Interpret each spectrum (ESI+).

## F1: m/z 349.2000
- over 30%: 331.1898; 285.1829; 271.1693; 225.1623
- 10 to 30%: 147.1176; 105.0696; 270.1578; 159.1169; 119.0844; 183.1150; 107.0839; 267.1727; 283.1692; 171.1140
The ion is C20H29O5+. (p = 1.00). Elutes at 2.2 min.
Peak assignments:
  105.0696: C8H9+
  119.0844: C9H11+
  159.1169: C12H15+ (loss of C8H14O5)
  225.1623: C17H21+ (loss of C3H8O5)
  267.1727: C19H23O+ (loss of CH6O4)
  283.1692: C19H23O2+ (loss of CH6O3)
  285.1829: C19H25O2+ (loss of CH2O2 + H2O)
  331.1898: C20H27O4+ (loss of H2O)

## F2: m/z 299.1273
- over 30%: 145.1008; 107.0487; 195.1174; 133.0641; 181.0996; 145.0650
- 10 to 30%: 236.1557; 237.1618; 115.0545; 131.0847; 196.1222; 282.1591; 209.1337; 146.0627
The ion is C18H19O4+. (p = 0.99). Elutes at 2.4 min.
Chance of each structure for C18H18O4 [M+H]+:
  0.23 Enterolactone, O=C1OCC(Cc2cccc(O)c2)C1Cc1cccc(O)c1
  0.06 3,4-bis[(4-hydroxyphenyl)methyl]oxolan-2-one, O=C1OCC(Cc2ccc(O)cc2)C1Cc1ccc(O)cc1
  0.71 something else
Peak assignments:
  107.0487: C7H7O+ (loss of C11H12O3)
  115.0545: C9H7+ (loss of C9H12O4)
  131.0847: C10H11+ (loss of C8H8O4)
  133.0641: C9H9O+ (loss of C9H10O3)
  145.0650: C10H9O+ (loss of C8H10O3)
  145.1008: C11H13+ (loss of C7H6O4)
  181.0996: C14H13+ (loss of C4H6O4)

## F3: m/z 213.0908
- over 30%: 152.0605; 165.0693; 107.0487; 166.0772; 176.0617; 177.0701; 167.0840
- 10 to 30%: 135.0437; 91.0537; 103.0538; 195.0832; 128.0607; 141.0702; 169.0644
The ion is C14H13O2+. (p = 1.00). Elutes at 2.6 min.
Peak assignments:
  91.0537: C7H7+ (loss of C7H6O2)
  103.0538: C8H7+ (loss of C6H6O2)
  107.0487: C7H7O+ (loss of C7H6O)
  128.0607: C10H8+•
  135.0437: C8H7O2+ (loss of C6H6)
  141.0702: C11H9+ (loss of C3H4O2)
  152.0605: C12H8+•
  165.0693: C13H9+ (loss of CH4O2)
  166.0772: C13H10+•
  167.0840: C13H11+ (loss of CH2O2)
  169.0644: C12H9O+ (loss of C2H4O)
  176.0617: C14H8+•
  177.0701: C14H9+ (loss of 2 H2O)

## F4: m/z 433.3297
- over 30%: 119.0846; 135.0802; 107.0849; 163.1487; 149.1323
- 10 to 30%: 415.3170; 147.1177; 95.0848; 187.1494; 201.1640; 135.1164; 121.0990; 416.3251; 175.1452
The ion is C27H45O4+. (p = 1.00). Elutes at 3.1 min.
Peak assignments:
  95.0848: C7H11+
  107.0849: C8H11+
  119.0846: C9H11+
  135.0802: C9H11O+
  135.1164: C10H15+
  149.1323: C11H17+
  416.3251: C27H44O3+•

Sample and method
Source: Mus musculus
Mass spectrometer: impact
Run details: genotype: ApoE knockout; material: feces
Title: ApoE-Knockout Mice Hypoxia Antibiotics
Tags: Fecal, Mouse, Hypoxia
